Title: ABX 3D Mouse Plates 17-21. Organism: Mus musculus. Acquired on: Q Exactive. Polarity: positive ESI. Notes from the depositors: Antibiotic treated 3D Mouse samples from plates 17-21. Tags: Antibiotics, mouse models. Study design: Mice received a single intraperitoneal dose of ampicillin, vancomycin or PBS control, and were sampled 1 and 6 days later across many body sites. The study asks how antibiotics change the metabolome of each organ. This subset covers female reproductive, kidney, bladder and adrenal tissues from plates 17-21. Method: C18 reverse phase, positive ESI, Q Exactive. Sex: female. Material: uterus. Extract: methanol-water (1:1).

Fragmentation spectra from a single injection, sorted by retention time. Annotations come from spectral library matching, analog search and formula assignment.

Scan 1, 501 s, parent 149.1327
[67.0541] 9.32 (C5H7+), [79.0544] 17.98 (C6H7+), [81.0700] 18.85 (C6H9+), [93.0700] 78.69 (C7H9+), [107.0856] 49.95 (C8H11+), [116.9715] 13.52, [121.0284] 61.27, [121.1012] 45.29 (C9H13+), [149.1328] 100.00 (C11H17+ precursor)
Interpretation: Composition C11H17+; not identified further. (p = 1.00)

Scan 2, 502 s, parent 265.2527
[53.9056] 1.92, [55.0547] 16.30 (C4H7+), [57.0339] 2.77 (C3H5O+), [57.0705] 15.88 (C4H9+), [67.0547] 18.55 (C5H7+), [69.0337] 2.28, [69.0703] 40.92 (C5H9+), [71.0859] 4.87 (C5H11+), [79.0544] 4.02 (C6H7+), [81.0701] 29.54 (C6H9+), [83.0857] 38.89 (C6H11+), [85.0651] 3.26 (C5H9O+), [85.1016] 4.39 (C6H13+), [93.0643] 2.02, [93.0699] 13.60 (C7H9+), [95.0856] 42.46 (C7H11+), [97.0649] 4.30 (C6H9O+), [97.1013] 33.72 (C7H13+), [99.0807] 3.10 (C6H11O+), [107.0855] 12.85 (C8H11+), [109.1013] 28.64 (C8H13+), [109.8453] 2.34, [111.1170] 15.69 (C8H15+), [121.1012] 28.12 (C9H13+), [123.1168] 5.23 (C9H15+), [125.0958] 2.60 (C8H13O+), [135.1170] 25.51 (C10H15+), [137.1320] 2.54 (C10H17+), [149.1328] 16.71 (C11H17+), [151.1482] 5.26 (C11H19+), [163.1485] 9.88 (C12H19+), [165.1649] 3.45 (C12H21+), [177.1635] 5.20 (C13H21+), [191.1806] 3.55 (C14H23+), [247.2419] 35.64 (C18H31+), [265.2524] 100.00 (C18H33O+ precursor)
Interpretation: C18H34O2, seen as [M+H-H2O]+: FA 18:1.

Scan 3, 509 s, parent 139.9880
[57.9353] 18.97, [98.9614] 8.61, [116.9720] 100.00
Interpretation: Unknown.

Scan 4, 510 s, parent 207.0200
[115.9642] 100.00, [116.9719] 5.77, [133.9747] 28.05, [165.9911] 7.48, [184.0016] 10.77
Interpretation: No annotation.

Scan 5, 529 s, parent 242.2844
[57.0705] 41.87 (C4H9+), [71.0860] 23.71 (C5H11+), [85.1014] 18.49 (C6H13+), [125.1125] 4.14, [128.1496] 5.04, [226.8965] 4.84, [242.2847] 100.00 (C16H36N+ precursor)
Interpretation: Composition C16H36N+; not identified further. Class: Organonitrogen compounds. (p = 1.00)

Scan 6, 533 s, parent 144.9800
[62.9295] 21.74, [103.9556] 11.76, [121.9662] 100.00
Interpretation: No confident match or formula.

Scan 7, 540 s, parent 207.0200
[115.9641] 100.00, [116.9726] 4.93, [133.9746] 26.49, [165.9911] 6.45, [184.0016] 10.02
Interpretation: Not annotated.

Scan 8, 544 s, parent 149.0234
[56.9331] 3.09, [64.9277] 4.13, [93.0699] 4.26, [107.0608] 6.60, [121.0285] 33.35 (C7H5O2+), [124.9683] 9.16, [144.9407] 3.86, [149.0235] 100.00 (C8H5O3+ precursor)
Interpretation: Composition C8H5O3+; not identified further. (p = 0.92)

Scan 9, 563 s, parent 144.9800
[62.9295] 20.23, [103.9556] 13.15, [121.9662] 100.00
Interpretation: Unassigned.

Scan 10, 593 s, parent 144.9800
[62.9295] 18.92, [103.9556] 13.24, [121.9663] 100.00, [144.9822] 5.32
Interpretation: Unknown.

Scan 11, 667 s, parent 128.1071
[60.0448] 26.07 (C2H6NO+), [69.0703] 25.68 (C5H9+), [75.0234] 3.92, [115.9453] 4.37, [128.1071] 100.00 (C7H14NO+ precursor)
Interpretation: C7H14NO+; most likely C7H13NO as [M+H]+. No structure assigned. (p = 0.91).
Structure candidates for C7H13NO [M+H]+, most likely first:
N-cyclopentylacetamide, CC(=O)NC1CCCC1 7%
2-(pent-3-en-2-ylamino)acetaldehyde, CC=CC(C)NCC=O 3%
something else 90%

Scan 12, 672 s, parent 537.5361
[144.0984] 4.45, [281.2951] 34.38 (C18H37N2+), [282.2786] 100.00 (C18H36NO+), [283.2829] 6.40, [299.3062] 10.77 (C18H39N2O+), [427.7630] 5.32, [507.3662] 4.54
Interpretation: C34H69N2O2+; most likely C34H68N2O2 as [M+H]+. No structure assigned. (p = 0.99).
Structure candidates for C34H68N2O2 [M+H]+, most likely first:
N-[2-(hexadecanoylamino)ethyl]hexadecanamide, CCCCCCCCCCCCCCCC(=O)NCCNC(=O)CCCCCCCCCCCCCCC 57%
something else 43%

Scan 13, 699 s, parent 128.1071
[56.9388] 2.69, [58.0659] 4.46 (C3H8N+), [60.0448] 30.83 (C2H6NO+), [69.0702] 28.25 (C5H9+), [128.1071] 100.00 (C7H14NO+ precursor)
Interpretation: Composition C7H14NO+; not identified further. (p = 1.00).
Structure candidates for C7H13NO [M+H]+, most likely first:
N-cyclopentylacetamide, CC(=O)NC1CCCC1 17%
2,4,4-trimethyl-5,6-dihydro-1,3-oxazine, CC1=NC(C)(C)CCO1 4%
something else 79%

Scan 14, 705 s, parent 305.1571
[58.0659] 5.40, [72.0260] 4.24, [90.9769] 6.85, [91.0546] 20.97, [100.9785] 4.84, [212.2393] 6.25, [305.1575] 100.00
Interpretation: Not annotated.

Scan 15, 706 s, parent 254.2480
[55.0549] 9.48 (C4H7+), [57.0704] 9.53 (C4H9+), [60.0449] 16.21 (C2H6NO+), [69.0703] 37.21 (C5H9+), [83.0858] 33.76 (C6H11+), [85.1014] 4.60 (C6H13+), [97.1013] 17.72 (C7H13+), [106.8725] 3.77, [110.0409] 3.85, [111.1170] 8.18 (C8H15+), [185.8892] 7.77, [195.2099] 4.47, [212.2379] 51.46 (C14H30N+), [254.2479] 100.00 (C16H32NO+ precursor)
Interpretation: Composition C16H32NO+; not identified further. (p = 1.00)

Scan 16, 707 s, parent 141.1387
[55.0548] 1.75 (C4H7+), [56.0500] 2.57 (C3H6N+), [58.0657] 1.70 (C3H8N+), [59.9307] 1.86, [70.0655] 42.14 (C4H8N+), [72.0811] 16.71 (C4H10N+), [74.0967] 4.29 (C4H12N+), [96.0809] 19.70 (C6H10N+), [97.0762] 2.50 (C5H9N2+), [98.0965] 32.32 (C6H12N+), [99.0918] 4.01 (C5H11N2+), [100.1122] 2.51 (C6H14N+), [118.9675] 11.01, [124.1122] 20.64 (C8H14N+), [141.1387] 100.00 (C8H17N2+ precursor)
Interpretation: C8H17N2+; most likely C8H16N2 as [M+H]+. No structure assigned. (p = 0.73)

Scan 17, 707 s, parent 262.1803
[57.0704] 7.07 (C4H9+), [58.0656] 29.00 (C3H8N+), [161.0960] 1.50 (C11H13O+), [189.0911] 7.20 (C12H13O2+), [206.1182] 1.70 (C12H16NO2+), [245.1544] 4.31 (C16H21O2+), [262.1802] 100.00 (C16H24NO2+ precursor)
Interpretation: Composition C16H24NO2+; not identified further. (p = 1.00)

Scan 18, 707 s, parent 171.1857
[60.0451] 6.48, [69.0702] 8.56 (C5H9+), [72.0448] 12.66, [72.0810] 8.46 (C4H10N+), [89.0710] 17.08, [100.1122] 100.00 (C6H14N+), [101.1158] 4.56, [111.0921] 4.69, [116.9721] 22.68, [128.1436] 34.64 (C8H18N+), [139.9884] 5.09, [148.9779] 10.88, [171.1863] 7.26 (C10H23N2+ precursor)
Interpretation: Composition C10H23N2+; not identified further. (p = 0.98)

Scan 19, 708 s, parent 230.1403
[58.0657] 8.90 (C3H8N+), [62.0605] 1.07, [82.0652] 1.38 (C5H8N+), [107.0605] 2.67 (C6H7N2+), [124.0872] 4.43 (C6H10N3+), [148.0871] 22.53 (C8H10N3+), [149.0714] 1.24, [149.0817] 1.19 (C7H9N4+), [172.0872] 1.53 (C10H10N3+), [189.1140] 14.48 (C10H13N4+), [213.1138] 7.85 (C12H13N4+), [230.1405] 100.00 (C12H16N5+ precursor)
Interpretation: Composition C12H16N5+; not identified further. (p = 1.00)
